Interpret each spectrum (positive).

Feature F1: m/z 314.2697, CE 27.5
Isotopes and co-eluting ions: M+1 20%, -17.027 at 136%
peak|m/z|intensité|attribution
1|57.0708|33|C4H9+
2|71.0863|36|C5H11+
3|81.0707|53|C6H9+
4|85.1019|26|C6H13+
5|89.0604|33|
6|90.0557|41|
7|91.0548|100|C7H7+
8|92.0583|82|
9|95.0863|81|C7H11+
10|96.9622|48|
11|96.9654|56|
12|109.1018|38|C8H13+
13|121.1017|27|C9H13+
14|279.2325|93|C18H31O2+
Composition C18H36NO3+; not identified further. Likely class: Fatty Acyls. Retention time: 0.1 min.

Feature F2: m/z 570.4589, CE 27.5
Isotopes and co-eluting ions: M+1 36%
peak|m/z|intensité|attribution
1|57.0707|15|C4H9+
2|71.0863|21|C5H11+
3|85.1019|10|C6H13+
4|87.0447|14|C4H7O2+
5|89.0603|100|C4H9O2+
6|96.9639|36|
7|133.0862|69|C6H13O3+
8|149.1175|24|C7H17O3+
9|164.9209|11|
10|177.1126|21|C8H17O4+
11|220.9355|9|
12|221.1390|9|C10H21O5+
13|408.3443|9|
14|526.0327|9|
Ion C29H64NO9+, likely [M+NH4]+ of C29H60O9; structure open. Likely class: Organooxygen compounds. Retention time: 0.2 min.
Structure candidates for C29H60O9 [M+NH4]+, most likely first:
CCCCCCCCCCCCCOCCOCCOCCOCCOCCOCCOCCOCCO: 0.12
CCCCCCCCCCCC(C)OCCOCCOCCOCCOCCOCCOCCOCCO: 0.10
CCCCCCCCCCOCCOCCOCCOCCOCCOCCOCCOCCOC(C)C: 0.05
CC(C)CCCCCCCCCCOCCOCCOCCOCCOCCOCCOCCOCCO: 0.03
none of these: 0.70

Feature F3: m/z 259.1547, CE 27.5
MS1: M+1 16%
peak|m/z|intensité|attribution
1|129.0187|100|C5H5O4+
2|259.1524|9|C13H23O5+ (precursor)
Ion C13H23O5+, likely [M+H]+ of C13H22O5; structure open. Likely class: Keto acids and derivatives. Retention time: 0.3 min.
Structure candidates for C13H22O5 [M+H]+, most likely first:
bis(2-methylpropyl) 3-oxopentanedioate, CC(C)COC(=O)CC(=O)CC(=O)OCC(C)C: 0.07
dibutyl 3-oxopentanedioate, CCCCOC(=O)CC(=O)CC(=O)OCCCC: 0.07
dibutyl 2-acetylpropanedioate, CCCCOC(=O)C(C(C)=O)C(=O)OCCCC: 0.06
bis(2-methylpropyl) 2-acetylpropanedioate, CC(=O)C(C(=O)OCC(C)C)C(=O)OCC(C)C: 0.05
none of these: 0.75

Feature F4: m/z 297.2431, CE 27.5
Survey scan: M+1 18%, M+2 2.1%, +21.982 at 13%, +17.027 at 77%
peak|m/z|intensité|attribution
1|57.0708|52|C4H9+
2|69.0707|39|C5H9+
3|71.0864|41|C5H11+
4|81.0707|73|C6H9+
5|83.0862|41|C6H11+
6|95.0862|100|C7H11+
7|96.9635|43|
8|109.1018|52|C8H13+
9|121.1016|42|C9H13+
10|135.1172|62|C10H15+
11|166.9168|49|
12|261.2222|37|C18H29O+
13|279.2322|67|C18H31O2+
14|297.2409|37|C18H33O3+ (precursor)
Composition C18H33O3+; not identified further. Retention time: 0.3 min.

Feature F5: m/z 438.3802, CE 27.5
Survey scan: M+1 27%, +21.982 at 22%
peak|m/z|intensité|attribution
1|57.0707|14|C4H9+
2|71.0863|24|C5H11+
3|80.9487|13|
4|89.0604|100|
5|90.9772|9|
6|96.9633|29|
7|121.1227|8|
8|133.0863|90|
9|149.1176|16|C7H17O3+
10|151.0968|8|C6H15O4+
11|164.9210|12|
12|171.0500|7|
13|177.1127|23|
14|239.1496|48|C10H23O6+
Ion C23H52NO6+, likely [M+NH4]+ of C23H48O6; structure open. Likely class: Organooxygen compounds. Retention time: 0.3 min.
Structure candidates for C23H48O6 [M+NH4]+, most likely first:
2-[2-[2-[2-(2-tridecoxyethoxy)ethoxy]ethoxy]ethoxy]ethanol, CCCCCCCCCCCCCOCCOCCOCCOCCOCCO: 0.30
CCCCCCCCCCCC(C)OCCOCCOCCOCCOCCO (in silico): 0.07
none of these: 0.63

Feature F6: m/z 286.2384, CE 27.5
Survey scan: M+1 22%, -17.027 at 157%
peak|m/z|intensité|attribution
1|69.0708|20|C5H9+
2|71.0863|25|C5H11+
3|80.9487|18|
4|81.0707|22|C6H9+
5|96.9627|34|
6|135.1172|17|C10H15+
7|141.1276|19|C9H17O+
8|150.0142|17|
9|164.9208|26|
10|223.2062|36|C15H27O+
11|226.1806|27|C13H24NO2+
12|233.1907|18|C16H25O+
13|251.2012|100|C16H27O2+
14|269.2117|28|C16H29O3+
Composition C16H32NO3+; not identified further. Retention time: 0.3 min.

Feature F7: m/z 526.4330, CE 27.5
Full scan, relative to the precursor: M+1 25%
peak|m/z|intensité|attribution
1|57.0708|9|C4H9+
2|71.0864|17|C5H11+
3|85.1018|13|C6H13+
4|89.0605|100|
5|96.9624|24|
6|96.9657|14|
7|107.0708|16|C4H11O3+
8|133.0863|81|
9|149.1176|20|C7H17O3+
10|164.9211|14|
11|177.1128|27|
12|259.0204|9|
13|327.2039|9|
14|398.9083|8|
Ion C27H60NO8+, likely [M+NH4]+ of C27H56O8; structure open. Likely class: Organooxygen compounds. Retention time: 0.3 min.
Structure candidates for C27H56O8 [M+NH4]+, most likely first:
CCCCCCCCCCCCCOCCOCCOCCOCCOCCOCCOCCO: 0.30
CC(C)CCCCCCCCCCOCCOCCOCCOCCOCCOCCOCCO: 0.07
none of these: 0.63

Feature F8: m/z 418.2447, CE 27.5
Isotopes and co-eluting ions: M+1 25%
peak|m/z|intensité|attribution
1|89.0603|23|C4H9O2+
2|90.9773|29|
3|96.9624|9|
4|96.9651|11|
5|101.0602|10|C5H9O2+
6|111.0445|11|C6H7O2+
7|129.0550|34|C6H9O3+
8|133.0863|20|C6H13O3+
9|135.1172|11|C10H15+
10|147.0656|31|C6H11O4+
11|164.9208|10|
12|183.1021|29|C10H15O3+
13|201.1126|100|C10H17O4+
14|261.1690|8|
Composition C20H36NO8+; not identified further. Retention time: 0.3 min.

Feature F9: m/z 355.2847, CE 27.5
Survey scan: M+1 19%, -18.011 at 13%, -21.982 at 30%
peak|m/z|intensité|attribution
1|57.0708|100|C4H9+
2|67.0551|37|C5H7+
3|69.0707|30|C5H9+
4|71.0863|61|C5H11+
5|81.0705|74|C6H9+
6|83.0862|36|C6H11+
7|85.1019|39|C6H13+
8|90.9773|37|
9|95.0861|87|C7H11+
10|97.1019|28|C7H13+
11|103.0759|46|C5H11O2+
12|109.1018|48|C8H13+
13|127.1121|32|C8H15O+
14|355.2841|36|C21H39O4+ (precursor)
Composition C21H39O4+; not identified further. Retention time: 0.5 min.

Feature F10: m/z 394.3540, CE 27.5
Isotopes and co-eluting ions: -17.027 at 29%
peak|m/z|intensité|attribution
1|57.0708|26|C4H9+
2|71.0864|27|C5H11+
3|80.9486|27|
4|82.9458|18|
5|89.0604|100|
6|96.9642|46|
7|107.0708|18|C4H11O3+
8|133.0862|96|
9|164.9207|16|
10|167.1277|16|
11|177.1126|18|
12|195.1235|85|C8H19O5+
13|249.9594|14|
14|394.3495|15|C21H48NO5+ (precursor)
Ion C21H48NO5+, likely [M+NH4]+ of C21H44O5; structure open. Likely class: Organooxygen compounds. Retention time: 0.6 min.
Structure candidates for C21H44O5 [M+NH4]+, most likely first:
2-[2-[2-(2-tridecoxyethoxy)ethoxy]ethoxy]ethanol, CCCCCCCCCCCCCOCCOCCOCCOCCO: 0.13
CCCCCCCCCCCC(C)OCCOCCOCCOCCO (in silico): 0.04
none of these: 0.83

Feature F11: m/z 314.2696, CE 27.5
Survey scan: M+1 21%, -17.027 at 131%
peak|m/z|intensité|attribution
1|67.0550|28|C5H7+
2|69.0707|27|C5H9+
3|71.0863|31|C5H11+
4|83.0863|36|C6H11+
5|90.0557|58|
6|91.0549|100|C7H7+
7|92.0582|45|
8|95.0861|39|C7H11+
9|96.9623|59|
10|96.9656|33|
11|109.1017|44|C8H13+
12|121.1019|40|C9H13+
13|123.1173|30|C9H15+
14|279.2323|89|C18H31O2+
Composition C18H36NO3+; not identified further. Retention time: 0.7 min.

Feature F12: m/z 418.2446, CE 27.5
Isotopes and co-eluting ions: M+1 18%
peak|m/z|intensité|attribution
1|89.0604|22|C4H9O2+
2|90.9772|18|
3|96.9643|10|
4|111.0446|17|C6H7O2+
5|129.0550|48|C6H9O3+
6|133.0864|15|C6H13O3+
7|135.1171|17|C10H15+
8|147.0654|28|C6H11O4+
9|164.9210|12|
10|171.1020|15|C9H15O3+
11|183.1023|31|C10H15O3+
12|201.1125|100|C10H17O4+
13|255.1591|12|C14H23O4+
14|401.2166|8|
Composition C20H36NO8+; not identified further. Retention time: 0.7 min.

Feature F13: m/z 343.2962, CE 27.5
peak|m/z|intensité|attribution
1|96.9628|8|
2|240.2327|100|C15H30NO+
Composition C19H39N2O3+; not identified further. Retention time: 0.7 min.

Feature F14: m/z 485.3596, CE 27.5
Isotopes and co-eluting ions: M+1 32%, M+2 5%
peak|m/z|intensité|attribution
1|102.0919|100|C5H12NO+
2|123.1172|6|C9H15+
3|128.1074|5|C7H14NO+
4|184.1700|53|C11H22NO+
5|302.1968|21|C15H28NO5+
6|385.2704|9|C20H37N2O5+
7|485.3599|82|C26H49N2O6+ (precursor)
Composition C26H49N2O6+; not identified further. Likely class: Piperidines. Retention time: 0.7 min.

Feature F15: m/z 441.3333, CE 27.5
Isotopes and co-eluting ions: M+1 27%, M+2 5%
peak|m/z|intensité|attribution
1|58.0660|10|C3H8N+
2|102.0919|100|C5H12NO+
3|123.1172|10|C9H15+
4|140.1436|40|C9H18N+
5|184.1700|14|C11H22NO+
6|258.1704|5|C13H24NO4+
7|341.2440|16|C18H33N2O4+
8|441.3334|88|C24H45N2O5+ (precursor)
Composition C24H45N2O5+; not identified further. Likely class: Piperidines. Retention time: 0.8 min.

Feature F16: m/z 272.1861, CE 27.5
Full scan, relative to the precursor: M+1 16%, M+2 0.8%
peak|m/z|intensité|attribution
1|58.0661|100|C3H8N+
2|81.0706|5|C6H9+
3|84.0815|6|C5H10N+
4|115.0395|4|C5H7O3+
5|123.1173|28|C9H15+
6|140.1437|10|C9H18N+
7|272.1862|63|C14H26NO4+ (precursor)
Ion C14H26NO4+, likely [M+H]+ of C14H25NO4; structure open. Retention time: 0.8 min.
Structure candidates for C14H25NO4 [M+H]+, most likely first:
COC(=O)CCC(=O)OC1CC(C)(C)NC(C)(C)C1: 0.25
CC1(C)CC(OC(=O)CCCC(=O)O)CC(C)(C)N1: 0.23
CC(CC(=O)OC1CC(C)(C)NC(C)(C)C1)C(=O)O: 0.04
none of these: 0.48

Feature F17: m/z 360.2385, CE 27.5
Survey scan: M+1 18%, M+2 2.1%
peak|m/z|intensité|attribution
1|62.0610|8|C2H8NO+
2|84.0814|4|C5H10N+
3|102.0920|51|C5H12NO+
4|106.0868|11|C4H12NO2+
5|115.0395|5|C5H7O3+
6|123.1173|36|C9H15+
7|146.0987|11|
8|146.1179|89|C7H16NO2+
9|159.0656|20|C7H11O4+
10|176.0922|5|C7H14NO4+
11|216.1235|16|C10H18NO4+
12|220.1184|22|C9H18NO5+
13|260.1498|42|C12H22NO5+
14|360.2388|100|C18H34NO6+ (precursor)
Ion C18H34NO6+, likely [M+H]+ of C18H33NO6; structure open. Retention time: 0.8 min.
Structure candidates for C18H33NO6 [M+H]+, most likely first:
COC(=O)CCC(=O)OC1CC(C)(C)N(OCC(C)(C)O)C(C)(C)C1: 0.04
CC(C)(O)CON1C(C)(C)CC(OC(=O)CCCC(=O)O)CC1(C)C: 0.03
CC1(C)CC(O)CC(C)(C)N1CCOCCOC(=O)CCCC(=O)O (in silico): 0.03
none of these: 0.90

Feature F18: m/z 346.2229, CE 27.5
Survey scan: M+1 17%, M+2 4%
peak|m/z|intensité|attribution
1|58.0660|6|C3H8N+
2|62.0609|6|C2H8NO+
3|102.0919|100|C5H12NO+
4|123.1173|25|C9H15+
5|145.0499|6|C6H9O4+
6|206.1027|5|C8H16NO5+
7|246.1340|18|C11H20NO5+
8|346.2229|50|C17H32NO6+ (precursor)
Ion C17H32NO6+, likely [M+H]+ of C17H31NO6; structure open. Retention time: 0.8 min.
Structure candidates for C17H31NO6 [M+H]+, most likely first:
CC1(C)CC(OC(=O)CCC(=O)OCCO)CC(C)(C)N1CCO (in silico): 0.16
CC1(C)CC(OCCOC(=O)CCC(=O)O)CC(C)(C)N1CCO (in silico): 0.05
none of these: 0.79

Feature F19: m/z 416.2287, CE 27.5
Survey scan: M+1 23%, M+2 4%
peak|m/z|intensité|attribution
1|58.0661|100|C3H8N+
2|81.0706|12|C6H9+
3|84.0815|12|C5H10N+
4|96.9647|4|
5|123.1173|60|C9H15+
6|140.1437|16|C9H18N+
7|145.0499|7|C6H9O4+
8|159.0656|20|C7H11O4+
9|176.0921|5|C7H14NO4+
10|202.1079|53|C9H16NO4+
11|216.1236|87|C10H18NO4+
12|416.2288|80|C20H34NO8+ (precursor)
Ion C20H34NO8+, likely [M+H]+ of C20H33NO8; structure open. Retention time: 0.8 min.

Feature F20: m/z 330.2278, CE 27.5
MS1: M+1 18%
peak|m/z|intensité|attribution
1|62.0609|6|C2H8NO+
2|102.0919|100|C5H12NO+
3|123.1173|24|C9H15+
4|190.1077|6|C8H16NO4+
5|230.1391|19|C11H20NO4+
6|330.2280|45|C17H32NO5+ (precursor)
Ion C17H32NO5+, likely [M+H]+ of C17H31NO5; structure open. Likely class: Fatty Acyls. Retention time: 0.8 min.
Structure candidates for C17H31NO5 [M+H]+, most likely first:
CCOC(=O)CCC(=O)OC1CC(C)(C)N(CCO)C(C)(C)C1 (in silico): 0.20
CCOC(=O)CCC(=O)OC(C)N1C(C)(C)CC(O)CC1(C)C: 0.03
none of these: 0.77

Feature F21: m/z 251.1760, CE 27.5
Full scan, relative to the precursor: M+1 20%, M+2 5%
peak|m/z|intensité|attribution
1|86.0971|100|C5H12N+
2|88.0763|13|C4H10NO+ (*[N+]([O-])(CC)CC)
3|130.0866|22|C6H12NO2+ (*C(=O)C[N+]([O-])(CC)CC)
4|148.0760|5|C9H10NO+ (*C(=O)Nc1c(C)cccc1C)
5|164.1073|5|C10H14NO+ (*CC(=O)Nc1c(C)cccc1C)
6|251.1758|34|C14H23N2O2+ (precursor)
C14H22N2O2, seen as [M+H]+. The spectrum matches Lidocaine-N-Oxide, CC[N+]([O-])(CC)CC(=O)Nc1c(C)cccc1C (MSI level 2). Retention time: 0.8 min.

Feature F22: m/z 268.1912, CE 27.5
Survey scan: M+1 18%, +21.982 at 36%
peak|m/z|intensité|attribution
1|59.0500|2|C3H7O+
2|98.0970|24|C6H12N+
3|107.0496|8|C7H7O+
4|114.0917|2|C6H12NO+
5|116.1075|17|C6H14NO+
6|134.1179|4|C6H16NO2+
7|135.0808|16|C9H11O+
8|136.0621|2|
9|156.1387|21|C9H18NO+
10|174.1492|40|C9H20NO2+
11|192.1386|3|C12H18NO+
12|250.1806|53|C15H24NO2+
13|268.1912|100|C15H26NO3+ (precursor)
Ion C15H26NO3+, likely [M+H]+ of C15H25NO3; structure open. Likely class: Phenol ethers. Retention time: 0.8 min.
Structure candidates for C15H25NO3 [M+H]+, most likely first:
CC(O)CN(CC(C)O)CC(C)Oc1ccccc1 (in silico): 0.14
CC(O)CN(CC(C)O)C(C)COc1ccccc1 (in silico): 0.05
none of these: 0.81

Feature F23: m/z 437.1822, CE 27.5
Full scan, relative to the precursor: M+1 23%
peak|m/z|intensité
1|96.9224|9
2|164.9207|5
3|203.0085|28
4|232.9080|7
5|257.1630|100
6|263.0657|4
Unknown. Retention time: 0.8 min.

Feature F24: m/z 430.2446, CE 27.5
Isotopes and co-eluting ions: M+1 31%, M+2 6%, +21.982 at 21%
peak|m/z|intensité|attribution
1|81.0706|4|C6H9+
2|115.0395|5|C5H7O3+
3|123.1173|26|C9H15+
4|159.0656|12|C7H11O4+
5|176.0922|5|C7H14NO4+
6|216.1236|100|C10H18NO4+
7|242.1391|4|C12H20NO4+
8|430.2447|9|C21H36NO8+ (precursor)
Composition C21H36NO8+; not identified further. Likely class: Carboxylic acids and derivatives. Retention time: 0.8 min.

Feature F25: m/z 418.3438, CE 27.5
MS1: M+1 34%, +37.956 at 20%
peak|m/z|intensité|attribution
1|84.0815|4|C5H10N+
2|184.1701|100|C11H22NO+
Tentative composition C25H44N3O2+. Retention time: 0.8 min.

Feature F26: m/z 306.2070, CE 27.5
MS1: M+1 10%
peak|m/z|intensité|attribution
1|65.9101|7|
2|85.0655|6|C5H9O+
3|102.0919|6|C5H12NO+
4|123.1172|6|C9H15+
5|149.0601|39|C9H9O2+
6|164.9210|7|
7|166.0867|35|C9H12NO2+
8|184.1700|4|C11H22NO+
9|200.2013|10|
10|206.1180|94|C12H16NO2+
11|219.1748|27|C15H23O+
12|226.1973|9|
13|244.2275|10|
14|306.2071|100|C18H28NO3+ (precursor)
Ion C18H28NO3+, likely [M+H]+ of C18H27NO3; structure open. Likely class: Benzene and substituted derivatives. Retention time: 0.9 min.
Structure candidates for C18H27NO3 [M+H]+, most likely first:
CC1(C)CC(O)CC(C)(C)N1CCOC(=O)c1ccccc1 (in silico): 0.22
none of these: 0.78

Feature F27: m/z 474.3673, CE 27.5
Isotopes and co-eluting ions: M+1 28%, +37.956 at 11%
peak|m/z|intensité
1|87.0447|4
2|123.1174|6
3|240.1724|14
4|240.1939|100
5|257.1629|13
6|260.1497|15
Unknown. Retention time: 0.9 min.

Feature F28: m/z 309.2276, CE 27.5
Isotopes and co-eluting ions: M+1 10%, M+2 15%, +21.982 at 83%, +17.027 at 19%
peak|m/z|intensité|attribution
1|57.0344|7|C3H5O+
2|59.0501|100|C3H7O+
3|65.8920|12|
4|75.0448|5|C3H7O2+
5|83.0864|8|C6H11+
6|96.9647|5|
7|101.0967|36|C6H13O+
8|117.0915|22|C6H13O2+
9|164.9210|4|
Ion C15H33O6+, likely [M+H]+ of C15H32O6; structure open. Retention time: 0.9 min.

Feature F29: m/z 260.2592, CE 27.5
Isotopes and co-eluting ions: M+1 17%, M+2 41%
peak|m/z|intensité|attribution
1|57.0707|1|C4H9+
2|70.0659|1|
3|71.0863|1|C5H11+
4|74.0607|1|
5|88.0764|4|
6|102.0919|1|
7|106.0868|4|
8|129.0186|1|
9|214.2170|3|C13H28NO+
10|242.2483|4|C15H32NO+
11|260.2589|100|C15H34NO2+ (precursor)
Composition C15H34NO2+; not identified further. Retention time: 1.0 min.

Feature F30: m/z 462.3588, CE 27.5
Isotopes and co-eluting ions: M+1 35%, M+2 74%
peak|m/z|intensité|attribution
1|62.0609|2|C2H8NO+
2|85.0655|2|C5H9O+
3|102.0919|25|C5H12NO+
4|123.1173|8|C9H15+
5|184.1699|4|C11H22NO+
6|210.1128|2|C11H16NO3+
7|219.1747|6|C15H23O+
8|266.1757|15|C15H24NO3+
9|322.2383|7|C19H32NO3+
10|362.2697|46|C22H36NO3+
11|462.3589|100|C28H48NO4+ (precursor)
Ion C28H48NO4+, likely [M+H]+ of C28H47NO4; structure open. Retention time: 1.0 min.
Structure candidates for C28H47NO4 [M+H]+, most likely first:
CC(C)(C)c1cc(CCC(=O)OCCN2C(C)(C)CC(O)CC2(C)C)cc(C(C)(C)C)c1O (in silico): 0.18
CC(C)(C)c1cc(CCC(=O)OC2CC(C)(C)N(CCO)C(C)(C)C2)cc(C(C)(C)C)c1O: 0.06
CCCCc1cc(CCC(=O)OCCN2C(C)(C)CC(O)CC2(C)C)cc(CCCC)c1O: 0.05
none of these: 0.71

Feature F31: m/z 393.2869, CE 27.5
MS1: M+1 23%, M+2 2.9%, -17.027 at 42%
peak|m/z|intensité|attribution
1|376.2604|100|C21H34N3O3+
Composition C21H37N4O3+; not identified further. Retention time: 1.0 min.

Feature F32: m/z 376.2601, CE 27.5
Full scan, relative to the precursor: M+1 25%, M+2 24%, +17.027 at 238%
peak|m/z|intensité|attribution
1|57.0706|3|C4H9+
2|209.1289|3|C11H17N2O2+
3|275.1759|1|C16H23N2O2+
4|292.2025|4|C16H26N3O2+
5|293.1865|7|C16H25N2O3+
6|302.1869|8|C17H24N3O2+
7|353.2441|1|
8|358.2496|3|C21H32N3O2+
9|362.2445|2|C20H32N3O3+
10|376.2603|100|C21H34N3O3+ (precursor)
Composition C21H34N3O3+; not identified further. Likely class: Benzene and substituted derivatives. Retention time: 1.0 min.

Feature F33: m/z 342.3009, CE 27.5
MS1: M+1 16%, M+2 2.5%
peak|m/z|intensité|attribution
1|62.0609|5|C2H8NO+
2|85.0654|6|C5H9O+
3|86.0972|14|C5H12N+
4|96.9642|6|
5|102.0920|7|C5H12NO+
6|123.1172|5|C9H15+
7|172.9560|7|
8|185.1542|25|C11H21O2+
9|202.1806|28|C11H24NO2+
10|233.1655|13|
11|235.1807|12|
12|242.2120|85|C14H28NO2+
13|289.2172|5|
14|342.3009|100|C20H40NO3+ (precursor)
Ion C20H40NO3+, likely [M+H]+ of C20H39NO3; structure open. Retention time: 1.1 min.
Structure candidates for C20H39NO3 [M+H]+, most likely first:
CCCCCCCCC(=O)OCCN1C(C)(C)CC(O)CC1(C)C (in silico): 0.15
none of these: 0.85

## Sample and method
Species: Homo sapiens
Instrument: Thermo Q Exactive Orbitrap
This injection: extract: acetonitrile phase (polar lipids); material: adipose tissue; clinical group: healthy; sample source: Abdominal WAT; extraction phase: ACN; chromatography: Reversed phase; Thermo Accucore C18 (150 x 2.1mm,2.6um)
Study: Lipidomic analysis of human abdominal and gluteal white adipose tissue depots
